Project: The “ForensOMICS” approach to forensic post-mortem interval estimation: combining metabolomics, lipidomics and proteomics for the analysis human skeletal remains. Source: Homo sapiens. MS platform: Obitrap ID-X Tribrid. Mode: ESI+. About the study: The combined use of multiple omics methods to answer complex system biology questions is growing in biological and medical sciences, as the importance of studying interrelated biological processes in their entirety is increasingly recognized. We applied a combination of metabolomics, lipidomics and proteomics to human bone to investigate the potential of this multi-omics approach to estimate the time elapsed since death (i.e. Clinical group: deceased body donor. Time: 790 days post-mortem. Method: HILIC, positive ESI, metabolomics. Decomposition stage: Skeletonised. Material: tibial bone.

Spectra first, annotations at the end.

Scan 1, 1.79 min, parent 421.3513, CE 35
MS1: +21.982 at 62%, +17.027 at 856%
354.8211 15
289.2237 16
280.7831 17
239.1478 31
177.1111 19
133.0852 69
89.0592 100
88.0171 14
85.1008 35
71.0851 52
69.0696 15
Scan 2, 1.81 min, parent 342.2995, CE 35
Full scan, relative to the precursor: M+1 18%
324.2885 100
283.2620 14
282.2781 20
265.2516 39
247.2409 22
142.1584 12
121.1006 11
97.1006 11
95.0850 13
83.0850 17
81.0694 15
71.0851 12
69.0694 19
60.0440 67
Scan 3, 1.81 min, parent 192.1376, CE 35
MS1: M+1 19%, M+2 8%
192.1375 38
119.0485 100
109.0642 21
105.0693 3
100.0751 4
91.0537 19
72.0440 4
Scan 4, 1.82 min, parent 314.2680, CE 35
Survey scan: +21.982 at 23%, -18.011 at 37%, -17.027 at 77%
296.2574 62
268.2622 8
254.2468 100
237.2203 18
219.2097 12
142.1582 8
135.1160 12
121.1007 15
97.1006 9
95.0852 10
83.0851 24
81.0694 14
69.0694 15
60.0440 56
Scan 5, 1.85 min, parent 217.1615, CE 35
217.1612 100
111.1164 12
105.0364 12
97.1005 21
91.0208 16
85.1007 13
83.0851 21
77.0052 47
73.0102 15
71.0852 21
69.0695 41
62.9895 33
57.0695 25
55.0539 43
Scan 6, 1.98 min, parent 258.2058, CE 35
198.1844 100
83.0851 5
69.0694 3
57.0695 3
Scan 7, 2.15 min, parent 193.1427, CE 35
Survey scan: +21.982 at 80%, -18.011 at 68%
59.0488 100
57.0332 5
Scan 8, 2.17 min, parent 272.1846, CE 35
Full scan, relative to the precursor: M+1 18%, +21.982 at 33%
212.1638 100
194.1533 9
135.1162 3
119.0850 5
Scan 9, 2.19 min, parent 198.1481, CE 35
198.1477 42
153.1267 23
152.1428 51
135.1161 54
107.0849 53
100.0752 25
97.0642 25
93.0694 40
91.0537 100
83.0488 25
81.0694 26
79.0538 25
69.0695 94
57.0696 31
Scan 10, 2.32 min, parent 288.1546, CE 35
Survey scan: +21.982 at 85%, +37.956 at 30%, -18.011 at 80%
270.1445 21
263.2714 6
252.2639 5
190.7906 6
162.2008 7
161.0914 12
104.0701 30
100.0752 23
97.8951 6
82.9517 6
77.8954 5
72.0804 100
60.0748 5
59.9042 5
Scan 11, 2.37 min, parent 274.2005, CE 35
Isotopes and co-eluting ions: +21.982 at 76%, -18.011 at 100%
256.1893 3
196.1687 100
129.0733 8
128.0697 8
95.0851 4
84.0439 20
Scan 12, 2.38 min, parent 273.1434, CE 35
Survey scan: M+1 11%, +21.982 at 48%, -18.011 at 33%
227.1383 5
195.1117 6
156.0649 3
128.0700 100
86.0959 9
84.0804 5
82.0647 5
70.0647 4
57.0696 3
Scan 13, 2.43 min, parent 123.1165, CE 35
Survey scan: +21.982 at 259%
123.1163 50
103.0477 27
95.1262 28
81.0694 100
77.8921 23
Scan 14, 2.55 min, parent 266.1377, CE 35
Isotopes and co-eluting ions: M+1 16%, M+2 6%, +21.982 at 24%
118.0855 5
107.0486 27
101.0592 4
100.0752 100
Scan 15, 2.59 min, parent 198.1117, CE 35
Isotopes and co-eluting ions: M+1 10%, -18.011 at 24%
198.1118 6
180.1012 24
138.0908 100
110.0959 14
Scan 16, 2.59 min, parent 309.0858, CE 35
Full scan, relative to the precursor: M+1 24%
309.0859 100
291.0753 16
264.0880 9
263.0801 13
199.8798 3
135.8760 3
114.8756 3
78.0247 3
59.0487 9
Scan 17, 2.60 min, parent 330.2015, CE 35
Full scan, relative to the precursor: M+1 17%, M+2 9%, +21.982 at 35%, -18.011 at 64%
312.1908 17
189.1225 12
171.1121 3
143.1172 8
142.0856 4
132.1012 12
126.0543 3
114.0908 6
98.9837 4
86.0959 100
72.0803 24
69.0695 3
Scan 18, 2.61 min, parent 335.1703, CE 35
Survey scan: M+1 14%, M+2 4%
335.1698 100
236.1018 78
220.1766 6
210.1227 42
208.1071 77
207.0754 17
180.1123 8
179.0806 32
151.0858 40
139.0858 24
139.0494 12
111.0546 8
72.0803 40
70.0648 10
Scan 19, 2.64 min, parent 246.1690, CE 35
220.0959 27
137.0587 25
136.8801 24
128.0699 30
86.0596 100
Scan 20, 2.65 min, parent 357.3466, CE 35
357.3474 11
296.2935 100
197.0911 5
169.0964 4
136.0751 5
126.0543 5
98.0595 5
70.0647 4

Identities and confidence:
1 (421.3513): C23H49O6+; most likely C23H48O6 as [M+H]+. No structure assigned. Likely class: Organooxygen compounds.
Ranked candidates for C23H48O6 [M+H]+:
- 47% 2-[2-[2-[2-(2-tridecoxyethoxy)ethoxy]ethoxy]ethoxy]ethanol, CCCCCCCCCCCCCOCCOCCOCCOCCOCCO
- 4% CC(C)CC(C)CC(C)CC(C)COCCOCCOCCOCCOCCO
- 49% something else
Fragment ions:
- 239.1478: C10H23O6+ loss of C13H26
- 85.1008: C6H13+
- 71.0851: C5H11+
- 69.0696: C5H9+
2 (342.2995): The ion is C20H40NO3+.
Fragment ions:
- 324.2885: C20H38NO2+ loss of H2O
- 283.2620: C18H35O2+ loss of C2H5NO
- 282.2781: C18H36NO+ loss of C2H4O2
- 265.2516: C18H33O+ loss of C2H7NO2
- 247.2409: C18H31+ loss of C2H9NO3
- 142.1584: C9H20N+
- 121.1006: C9H13+
- 97.1006: C7H13+
- 95.0850: C7H11+
- 83.0850: C6H11+
- 81.0694: C6H9+
- 71.0851: C5H11+
- 69.0694: C5H9+
- 60.0440: C2H6NO+
3 (192.1376): Putatively DEET (C12H17NO, [M+H]+): CCN(CC)C(=O)c1cccc(C)c1.
Fragment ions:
- 192.1375: precursor
- 119.0485: C8H7O+ (*C(=O)c1cccc(C)c1)
- 109.0642: C7H9O+ loss of C5H9N
- 105.0693: C8H9+ loss of C4H9NO
- 100.0751: C5H10NO+ (*C(=O)N(CC)CC)
- 91.0537: C7H7+ (*c1cccc(C)c1)
- 72.0440: C3H6NO+ loss of C9H12
4 (314.2680): C18H36NO3+; most likely C18H35NO3 as [M+H]+. No structure assigned. Likely class: Fatty Acyls.
Fragment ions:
- 296.2574: C18H34NO2+ loss of H2O
- 268.2622: C17H34NO+ loss of CH2O2
- 254.2468: C16H32NO+ loss of C2H4O2
- 237.2203: C16H29O+ loss of C2H7NO2
- 219.2097: C16H27+ loss of C2H9NO3
- 142.1582: C9H20N+ loss of C9H16O3
- 135.1160: C10H15+ loss of C8H21NO3
- 121.1007: C9H13+ loss of C9H23NO3
- 97.1006: C7H13+
- 95.0852: C7H11+
- 83.0851: C6H11+
- 81.0694: C6H9+
- 69.0694: C5H9+
- 60.0440: C2H6NO+
5 (217.1615): C12H25OS+; most likely C12H24OS as [M+H]+. No structure assigned.
Ranked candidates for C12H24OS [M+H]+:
- 10% CCCCCCCCCCCC=S=O (in silico)
- 90% something else
Fragment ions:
- 217.1612: precursor
- 111.1164: C8H15+ loss of C4H10OS
- 105.0364: C4H9OS+ loss of C8H16
- 97.1005: C7H13+ loss of C5H12OS
- 91.0208: C3H7OS+ loss of C9H18
- 85.1007: C6H13+ loss of C6H12OS
- 83.0851: C6H11+ loss of C6H14OS
- 77.0052: C2H5OS+ loss of C10H20
- 73.0102: C3H5S+ loss of C9H20O
- 71.0852: C5H11+ loss of C7H14OS
- 69.0695: C5H9+ loss of C7H16OS
- 62.9895: CH3OS+ loss of C11H22
- 57.0695: C4H9+ loss of C8H16OS
- 55.0539: C4H7+ loss of C8H18OS
6 (258.2058): C14H28NO3+; most likely C14H27NO3 as [M+H]+. No structure assigned.
Ranked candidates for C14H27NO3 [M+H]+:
- 17% 12-acetamidododecanoic acid, CC(=O)NCCCCCCCCCCCC(=O)O
- 83% something else
Fragment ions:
- 198.1844: C12H24NO+ loss of C2H4O2
- 83.0851: C6H11+ loss of C8H17NO3
7 (193.1427): C9H21O4+; most likely C9H20O4 as [M+H]+. No structure assigned. Likely class: Organooxygen compounds.
Ranked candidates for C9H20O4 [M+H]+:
- 21% 2-[2-(2-hydroxypropoxy)propoxy]propan-1-ol, CC(O)COC(C)COC(C)CO
- 13% 3-[3-(3-hydroxypropoxy)propoxy]propan-1-ol, OCCCOCCCOCCCO
- 5% 1-[2-(2-hydroxypropoxy)propoxy]propan-2-ol, CC(O)COCC(C)OCC(C)O
- 61% something else
Fragment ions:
- 59.0488: C3H7O+ loss of C6H14O3
- 57.0332: C3H5O+ loss of C6H16O3
8 (272.1846): C14H26NO4+; most likely C14H25NO4 as [M+H]+. No structure assigned.
Fragment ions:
- 212.1638: C12H22NO2+ loss of C2H4O2
- 194.1533: C12H20NO+ loss of C2H6O3
- 119.0850: C9H11+ loss of C5H15NO4
9 (198.1481): The ion is C11H20NO2+.
Fragment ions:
- 198.1477: precursor
- 153.1267: C10H17O+ loss of CH3NO
- 152.1428: C10H18N+ loss of CH2O2
- 135.1161: C10H15+ loss of CH5NO2
- 107.0849: C8H11+ loss of C3H9NO2
- 100.0752: C5H10NO+ loss of C6H10O
- 97.0642: C6H9O+ loss of C5H11NO
- 93.0694: C7H9+ loss of C4H11NO2
- 91.0537: C7H7+ loss of C4H13NO2
- 83.0488: C5H7O+ loss of C6H13NO
- 81.0694: C6H9+ loss of C5H11NO2
- 79.0538: C6H7+ loss of C5H13NO2
- 69.0695: C5H9+ loss of C6H11NO2
- 57.0696: C4H9+ loss of C7H11NO2
10 (288.1546): C12H22N3O5+; most likely C12H21N3O5 as [M+H]+. No structure assigned.
Fragment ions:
- 161.0914: C6H13N2O3+ loss of C6H9NO2
- 104.0701: C4H10NO2+ loss of C8H12N2O3
- 100.0752: C5H10NO+ loss of C7H12N2O4
- 72.0804: C4H10N+
11 (274.2005): C14H28NO4+; most likely C14H27NO4 as [M+H]+. No structure assigned.
Fragment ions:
- 196.1687: C12H22NO+ loss of C2H6O3
- 128.0697: C6H10NO2+ loss of C8H18O2
- 84.0439: C4H6NO+ loss of C10H22O3
12 (273.1434): C12H21N2O5+; most likely C12H20N2O5 as [M+H]+. No structure assigned. Likely class: Carboxylic acids and derivatives.
Ranked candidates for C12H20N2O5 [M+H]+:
- 22% COC(=O)N1CCCC1C(=O)NC(C(=O)O)C(C)C (in silico)
- 78% something else
Fragment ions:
- 227.1383: C11H19N2O3+ loss of CH2O2
- 195.1117: C10H15N2O2+ loss of C2H6O3
- 128.0700: C6H10NO2+ loss of C6H11NO3
- 86.0959: C5H12N+ loss of C7H9NO5
- 84.0804: C5H10N+ loss of C7H11NO5
- 82.0647: C5H8N+ loss of C7H13NO5
- 70.0647: C4H8N+
13 (123.1165): The ion is C9H15+.
Fragment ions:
- 123.1163: precursor
- 81.0694: C6H9+ loss of C3H6
14 (266.1377): The ion is C14H20NO4+.
Fragment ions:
- 118.0855: C5H12NO2+ loss of C9H8O2
- 107.0486: C7H7O+ loss of C7H13NO3
- 100.0752: C5H10NO+ loss of C9H10O3
15 (198.1117): C10H16NO3+; most likely C10H15NO3 as [M+H]+. No structure assigned.
Fragment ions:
- 198.1118: precursor
- 180.1012: C10H14NO2+ loss of H2O
- 138.0908: C8H12NO+ loss of C2H4O2
- 110.0959: C7H12N+ loss of C3H4O3
16 (309.0858): C17H13N2O4+; most likely C17H12N2O4 as [M+H]+. No structure assigned.
Ranked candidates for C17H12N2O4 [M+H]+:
- 31% Flazin, O=C(O)c1cc2c([nH]c3ccccc32)c(-c2ccc(CO)o2)n1
- 17% Chaetominedione, O=c1[nH]c(O)c2cc3ccccc3nc2c1-c1ccc(CO)o1
- 4% COc1ccc2c3ccnc4cc(CC(=O)O)c(=O)n(c2c1)c43 (in silico)
- 3% O=C1c2ncccc2-c2[nH]c(=O)c3cc(CO)c(CO)cc3c21
- 45% something else
Fragment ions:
- 309.0859: precursor
- 291.0753: C17H11N2O3+ loss of H2O
- 264.0880: C16H12N2O2+•
- 263.0801: C16H11N2O2+ loss of CH2O2
17 (330.2015): C15H28N3O5+; most likely C15H27N3O5 as [M+H]+. No structure assigned.
Fragment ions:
- 312.1908: C15H26N3O4+ loss of H2O
- 189.1225: C8H17N2O3+ loss of C7H11NO2
- 143.1172: C7H15N2O+ loss of C8H13NO4
- 132.1012: C6H14NO2+ loss of C9H14N2O3
- 114.0908: C6H12NO+
- 86.0959: C5H12N+
- 72.0803: C4H10N+
18 (335.1703): C16H23N4O4+; most likely C16H22N4O4 as [M+H]+. No structure assigned.
Fragment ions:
- 335.1698: precursor
- 236.1018: C11H14N3O3+ loss of C5H9NO
- 210.1227: C10H16N3O2+ loss of C6H7NO2
- 208.1071: C10H14N3O2+ loss of C6H9NO2
- 207.0754: C10H11N2O3+ loss of C6H12N2O
- 180.1123: C9H14N3O+ loss of C7H9NO3
- 179.0806: C9H11N2O2+ loss of C7H12N2O2
- 151.0858: C8H11N2O+ loss of C8H12N2O3
- 139.0858: C7H11N2O+ loss of C9H12N2O3
- 139.0494: C6H7N2O2+ loss of C10H16N2O2
- 111.0546: C5H7N2O+
- 72.0803: C4H10N+
- 70.0648: C4H8N+
19 (246.1690): The ion is C12H24NO4+.
Fragment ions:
- 128.0699: C6H10NO2+ loss of C6H14O2
- 86.0596: C4H8NO+ loss of C8H16O3
20 (357.3466): C21H45N2O2+; most likely C21H44N2O2 as [M+H]+. No structure assigned.
Ranked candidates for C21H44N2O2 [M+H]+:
- 25% 3-(hexadecanoylamino)-N,N-dimethylpropan-1-amine oxide, CCCCCCCCCCCCCCCC(=O)NCCC[N+](C)(C)[O-]
- 6% N-[3-(2-hydroxyethylamino)propyl]hexadecanamide, CCCCCCCCCCCCCCCC(=O)NCCCNCCO
- 69% something else
Fragment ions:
- 357.3474: precursor
- 296.2935: C19H38NO+ loss of C2H7NO
- 98.0595: C5H8NO+
